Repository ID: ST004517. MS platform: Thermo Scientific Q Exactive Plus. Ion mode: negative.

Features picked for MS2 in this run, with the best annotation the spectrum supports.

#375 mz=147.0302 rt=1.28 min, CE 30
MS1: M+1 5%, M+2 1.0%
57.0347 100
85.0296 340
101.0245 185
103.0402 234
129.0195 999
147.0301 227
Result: Putatively 2-Hydroxyglutaric acid (C5H8O5, [M-H]-): O=C(O)CCC(O)C(=O)O Alternative with the same formula: 3-Hydroxyglutaric acid (O=C(O)CC(O)CC(=O)O).
Assigned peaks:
147.0301 = precursor
129.0195 = C5H5O4- (H2O lost)
103.0402 = C4H7O3- (CO2 lost)
101.0245 = C4H5O3- (CH2O2 lost)
85.0296 = C4H5O2- (CH2O3 lost)
57.0347 = C3H5O- (C2H2O4 lost)

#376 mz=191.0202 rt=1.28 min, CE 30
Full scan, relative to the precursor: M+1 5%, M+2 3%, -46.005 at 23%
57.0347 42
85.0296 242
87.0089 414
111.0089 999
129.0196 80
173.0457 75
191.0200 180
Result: Neutral formula C6H8O7 ([M-H]-); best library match Citric acid, SMILES O=C(O)CC(O)(CC(=O)O)C(=O)O.
Assigned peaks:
191.0200 = precursor
129.0196 = C5H5O4- (CH2O3 lost)
111.0089 = C5H3O3- (CH4O4 lost)
87.0089 = C3H3O3-
85.0296 = C4H5O2-
57.0347 = C3H5O-

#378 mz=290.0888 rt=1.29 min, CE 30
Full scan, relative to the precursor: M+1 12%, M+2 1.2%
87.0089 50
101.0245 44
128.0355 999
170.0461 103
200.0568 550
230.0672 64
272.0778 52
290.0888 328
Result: Likely formula C11H17NO8 ([M-H]-, ion C11H16NO8-). Likely class: Carboxylic acids and derivatives.
Assigned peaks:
290.0888 = precursor
272.0778 = C11H14NO7- (H2O lost)
230.0672 = C9H12NO6- (C2H4O2 lost)
200.0568 = C8H10NO5- (C3H6O3 lost)
170.0461 = C7H8NO4-
128.0355 = C5H6NO3-
101.0245 = C4H5O3-
87.0089 = C3H3O3-
Candidates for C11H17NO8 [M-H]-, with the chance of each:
N-Fructosyl pyroglutamate, O=C(O)C1CCC(=O)N1CC1(O)OC(CO)C(O)C1O, p=30%
O=C(O)C1CCC(=O)N1CC1(O)OCC(O)C(O)C1O, p=17%
O=C(CN1C(=O)CCC1C(=O)O)C(O)C(O)C(O)CO, p=5%
none of these, p=48%

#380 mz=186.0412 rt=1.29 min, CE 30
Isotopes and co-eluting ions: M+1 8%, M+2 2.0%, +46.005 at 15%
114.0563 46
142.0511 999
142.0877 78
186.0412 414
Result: Likely formula C7H9NO5 ([M-H]-, ion C7H8NO5-).
Assigned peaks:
186.0412 = precursor
142.0511 = C6H8NO3- (CO2 lost)
114.0563 = C5H8NO2- (C2O3 lost)
Candidates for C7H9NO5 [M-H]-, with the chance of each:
6-oxopiperidine-2,4-dicarboxylic acid, O=C1CC(C(=O)O)CC(C(=O)O)N1, p=18%
6-oxopiperidine-2,3-dicarboxylic acid, O=C1CCC(C(=O)O)C(C(=O)O)N1, p=7%
O=C(O)C(=O)C1CNC(C(=O)O)C1 (in silico), p=4%
none of these, p=71%

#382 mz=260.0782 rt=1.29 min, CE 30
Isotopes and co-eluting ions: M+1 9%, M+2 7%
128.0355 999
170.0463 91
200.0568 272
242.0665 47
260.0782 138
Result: Ion formula C10H14NO7-; adduct and structure open.
Assigned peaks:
260.0782 = precursor
242.0665 = C10H12NO6- (H2O lost)
200.0568 = C8H10NO5- (C2H4O2 lost)
170.0463 = C7H8NO4- (C3H6O3 lost)
128.0355 = C5H6NO3-

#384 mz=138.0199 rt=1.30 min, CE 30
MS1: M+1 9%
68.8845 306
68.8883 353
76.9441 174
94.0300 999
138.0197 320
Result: Likely formula C6H5NO3 ([M-H]-, ion C6H4NO3-).
Assigned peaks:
138.0197 = precursor
94.0300 = C5H4NO- (CO2 lost)
Candidates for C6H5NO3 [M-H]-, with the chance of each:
6-hydroxynicotinate, O=C(O)c1ccc(=O)[nH]c1, p=37%
2-oxo-1H-pyridine-3-carboxylic acid, O=C(O)c1ccc[nH]c1=O, p=6%
none of these, p=57%

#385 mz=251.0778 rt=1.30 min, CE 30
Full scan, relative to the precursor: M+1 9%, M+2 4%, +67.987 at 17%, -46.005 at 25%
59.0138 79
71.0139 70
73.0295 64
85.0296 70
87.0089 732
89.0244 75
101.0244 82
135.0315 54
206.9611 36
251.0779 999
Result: Ion formula C9H15O8-; adduct and structure open. Likely class: Organooxygen compounds.
Assigned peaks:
251.0779 = precursor
101.0244 = C4H5O3-
89.0244 = C3H5O3-
87.0089 = C3H3O3-
85.0296 = C4H5O2-
73.0295 = C3H5O2-
71.0139 = C3H3O2-
59.0138 = C2H3O2-

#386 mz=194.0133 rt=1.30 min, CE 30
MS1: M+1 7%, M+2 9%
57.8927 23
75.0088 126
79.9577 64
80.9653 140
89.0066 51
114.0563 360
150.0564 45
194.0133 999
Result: Ion formula probably C5H8NO5S-.
Assigned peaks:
194.0133 = precursor
114.0563 = C5H8NO2- (SO3 lost)
89.0066 = C3H5OS-
80.9653 = HO3S-
75.0088 = C2H3O3-
Candidates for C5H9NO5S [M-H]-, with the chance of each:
1-sulfopyrrolidine-2-carboxylic acid, O=C(O)C1CCCN1S(=O)(=O)O, p=20%
2-(sulfoamino)pent-3-enoic acid, CC=CC(NS(=O)(=O)O)C(=O)O, p=4%
none of these, p=76%

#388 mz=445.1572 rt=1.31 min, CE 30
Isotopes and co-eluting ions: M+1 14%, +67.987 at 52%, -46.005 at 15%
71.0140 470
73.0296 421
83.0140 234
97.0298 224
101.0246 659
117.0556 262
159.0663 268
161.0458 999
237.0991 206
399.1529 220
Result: Ion formula C16H29O14-; adduct and structure open.
Assigned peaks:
237.0991 = C9H17O7-
161.0458 = C6H9O5-
159.0663 = C7H11O4-
117.0556 = C5H9O3-
101.0246 = C4H5O3-
97.0298 = C5H5O2-
83.0140 = C4H3O2-
73.0296 = C3H5O2-
71.0140 = C3H3O2-

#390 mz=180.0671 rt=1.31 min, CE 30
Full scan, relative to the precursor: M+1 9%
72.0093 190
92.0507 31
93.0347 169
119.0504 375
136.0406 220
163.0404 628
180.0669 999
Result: Putatively Tyrosine (C9H11NO3, [M-H]-): c1cc(CC(N)C(=O)O)ccc1O.
Assigned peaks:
180.0669 = precursor
163.0404 = C9H7O3- (NH3 lost)
119.0504 = C8H7O- (CH3NO2 lost)
93.0347 = C6H5O- (piece *c1ccc(O)cc1)
72.0093 = C2H2NO2-

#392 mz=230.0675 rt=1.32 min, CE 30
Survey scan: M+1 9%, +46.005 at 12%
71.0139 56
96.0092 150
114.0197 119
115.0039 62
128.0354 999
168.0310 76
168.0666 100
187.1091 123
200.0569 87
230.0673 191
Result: Likely formula C9H13NO6 ([M-H]-, ion C9H12NO6-). Likely class: Carboxylic acids and derivatives.
Assigned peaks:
230.0673 = precursor
200.0569 = C8H10NO5- (CH2O lost)
168.0666 = C8H10NO3- (CH2O3 lost)
168.0310 = C7H6NO4- (C2H6O2 lost)
128.0354 = C5H6NO3-
115.0039 = C4H3O4-
114.0197 = C4H4NO3-
96.0092 = C4H2NO2-
71.0139 = C3H3O2-
Candidates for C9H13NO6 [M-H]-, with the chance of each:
2-(3-oxobutanoylamino)pentanedioic acid, CC(=O)CC(=O)NC(CCC(=O)O)C(=O)O, p=8%
2-(diacetylamino)pentanedioic acid, CC(=O)N(C(C)=O)C(CCC(=O)O)C(=O)O, p=7%
none of these, p=85%

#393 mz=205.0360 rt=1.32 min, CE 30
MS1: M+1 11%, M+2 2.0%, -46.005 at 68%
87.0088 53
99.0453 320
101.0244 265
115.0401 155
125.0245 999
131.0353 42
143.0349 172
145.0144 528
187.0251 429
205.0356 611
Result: Ion formula C7H9O7-; adduct and structure open.
Assigned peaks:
205.0356 = precursor
187.0251 = C7H7O6- (H2O lost)
145.0144 = C5H5O5- (C2H4O2 lost)
143.0349 = C6H7O4- (CH2O3 lost)
131.0353 = C5H7O4- (C2H2O3 lost)
125.0245 = C6H5O3- (CH4O4 lost)
115.0401 = C5H7O3- (C2H2O4 lost)
101.0244 = C4H5O3-
99.0453 = C5H7O2-
87.0088 = C3H3O3-
